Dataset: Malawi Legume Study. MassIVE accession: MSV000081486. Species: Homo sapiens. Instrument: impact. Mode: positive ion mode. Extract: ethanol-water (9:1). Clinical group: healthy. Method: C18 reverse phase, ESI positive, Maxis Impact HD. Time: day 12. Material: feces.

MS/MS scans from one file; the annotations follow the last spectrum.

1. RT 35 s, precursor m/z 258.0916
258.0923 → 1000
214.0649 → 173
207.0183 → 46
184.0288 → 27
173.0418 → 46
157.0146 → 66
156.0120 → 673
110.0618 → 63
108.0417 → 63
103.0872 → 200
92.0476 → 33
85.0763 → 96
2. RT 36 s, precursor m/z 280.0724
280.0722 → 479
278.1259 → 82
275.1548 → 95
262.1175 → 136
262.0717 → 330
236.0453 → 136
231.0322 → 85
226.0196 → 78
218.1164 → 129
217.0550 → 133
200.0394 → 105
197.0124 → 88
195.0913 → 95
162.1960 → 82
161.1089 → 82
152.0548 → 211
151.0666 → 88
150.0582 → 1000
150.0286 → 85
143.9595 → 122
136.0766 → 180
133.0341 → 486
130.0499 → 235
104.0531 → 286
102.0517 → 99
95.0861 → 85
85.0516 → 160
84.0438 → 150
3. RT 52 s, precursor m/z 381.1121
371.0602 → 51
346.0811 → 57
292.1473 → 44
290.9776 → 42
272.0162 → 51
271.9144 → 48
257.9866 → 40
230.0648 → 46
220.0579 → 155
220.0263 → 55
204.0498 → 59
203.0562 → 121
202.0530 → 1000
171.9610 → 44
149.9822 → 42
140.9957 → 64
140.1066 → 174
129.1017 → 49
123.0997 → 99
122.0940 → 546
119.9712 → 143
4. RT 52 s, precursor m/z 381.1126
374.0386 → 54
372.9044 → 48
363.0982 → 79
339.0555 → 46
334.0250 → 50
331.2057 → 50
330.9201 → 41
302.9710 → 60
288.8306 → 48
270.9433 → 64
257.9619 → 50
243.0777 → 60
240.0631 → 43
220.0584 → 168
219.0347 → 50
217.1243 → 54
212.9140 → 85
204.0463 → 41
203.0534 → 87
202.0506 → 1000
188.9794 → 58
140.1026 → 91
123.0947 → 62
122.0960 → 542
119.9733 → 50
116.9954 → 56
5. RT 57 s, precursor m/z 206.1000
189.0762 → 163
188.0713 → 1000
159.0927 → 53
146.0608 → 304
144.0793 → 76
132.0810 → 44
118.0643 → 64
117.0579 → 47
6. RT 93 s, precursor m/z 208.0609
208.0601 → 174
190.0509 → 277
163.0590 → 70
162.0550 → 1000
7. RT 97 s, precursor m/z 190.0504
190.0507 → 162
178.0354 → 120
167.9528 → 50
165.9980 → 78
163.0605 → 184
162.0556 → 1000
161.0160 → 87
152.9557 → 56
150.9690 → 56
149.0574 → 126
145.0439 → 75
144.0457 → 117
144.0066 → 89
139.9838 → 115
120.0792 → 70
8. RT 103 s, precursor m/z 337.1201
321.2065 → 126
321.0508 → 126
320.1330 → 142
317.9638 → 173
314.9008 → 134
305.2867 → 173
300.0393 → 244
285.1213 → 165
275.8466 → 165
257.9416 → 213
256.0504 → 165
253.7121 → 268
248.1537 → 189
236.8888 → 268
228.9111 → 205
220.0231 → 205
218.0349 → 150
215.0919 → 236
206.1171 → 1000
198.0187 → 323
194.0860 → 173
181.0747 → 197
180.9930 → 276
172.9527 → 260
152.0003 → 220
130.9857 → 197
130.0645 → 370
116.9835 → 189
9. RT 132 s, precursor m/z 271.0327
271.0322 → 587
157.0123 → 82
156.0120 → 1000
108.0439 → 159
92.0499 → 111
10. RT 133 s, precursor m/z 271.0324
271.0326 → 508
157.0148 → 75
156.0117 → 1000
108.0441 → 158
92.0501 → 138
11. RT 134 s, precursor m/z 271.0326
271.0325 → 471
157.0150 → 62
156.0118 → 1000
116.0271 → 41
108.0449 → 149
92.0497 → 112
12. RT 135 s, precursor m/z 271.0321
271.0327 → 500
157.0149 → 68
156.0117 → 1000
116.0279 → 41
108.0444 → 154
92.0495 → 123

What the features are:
1 (258.0916): Ion C10H16N3O3S+, likely [M+H]+ of C10H15N3O3S; structure open. Likely class: Benzene and substituted derivatives.
2 (280.0724): Ion C10H15N3NaO3S+, likely [M+Na]+ of C10H15N3O3S; structure open. Likely class: Benzene and substituted derivatives. Another ion of the same compound would help confirm this.
3 (381.1121): Ion formula C12H26N2NaO6S2+; adduct and structure open. Likely class: Organic sulfuric acids and derivatives.
4 (381.1126): Ion formula C12H26N2NaO6S2+; adduct and structure open. Likely class: Organic sulfuric acids and derivatives.
5 (206.1000): Unassigned.
6 (208.0609): Ion C10H10NO4+, likely [M+H]+ of C10H9NO4; structure open.
Chance of each structure for C10H9NO4 [M+H]+: 2-(6-hydroxy-2-oxo-1,3-dihydroindol-3-yl)acetic acid, O=C(O)CC1C(=O)Nc2cc(O)ccc21, p=0.08; 2-(7-hydroxy-2-oxo-1,3-dihydroindol-3-yl)acetic acid, O=C(O)CC1C(=O)Nc2c(O)cccc21, p=0.07; 2-(5-hydroxy-2-oxo-1,3-dihydroindol-3-yl)acetic acid, O=C(O)CC1C(=O)Nc2ccc(O)cc21 (in silico), p=0.05; not listed, p=0.80
7 (190.0504): Ion C10H8NO3+, likely [M+H]+ of C10H7NO3; structure open.
Chance of each structure for C10H7NO3 [M+H]+: Kynurenic acid, O=C(O)c1cc(=O)c2ccccc2[nH]1, p=0.23; 2-hydroxy-3-nitroso-2H-naphthalen-1-one, O=NC1=Cc2ccccc2C(=O)C1O, p=0.06; 8-hydroxy-2-quinolinecarboxylic acid, O=C(O)c1ccc2cccc(O)c2n1, p=0.04; not listed, p=0.67
8 (337.1201): No annotation.
9 (271.0327): sulfamethizole, C9H10N4O2S2, [M+H]+, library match (level 2). SMILES Cc1nnc(NS(=O)(=O)c2ccc(N)cc2)s1. Class: Benzene and substituted derivatives.
10 (271.0324): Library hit: sulfamethizole; C9H10N4O2S2; [M+H]+; n1nc(NS(=O)(=O)c2ccc(N)cc2)sc1C. Compound class: Benzene and substituted derivatives.
11 (271.0326): sulfamethizole, C9H10N4O2S2, [M+H]+, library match (level 2). SMILES Cc1nnc(NS(=O)(=O)c2ccc(N)cc2)s1. (Benzenoids > Benzene and substituted derivatives)
12 (271.0321): [M+H]+ of sulfamethizole (C9H10N4O2S2); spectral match. Cc1nnc(NS(=O)(=O)c2ccc(N)cc2)s1 Isomers are not excluded. Compound class: Benzenoids > Benzene and substituted derivatives.
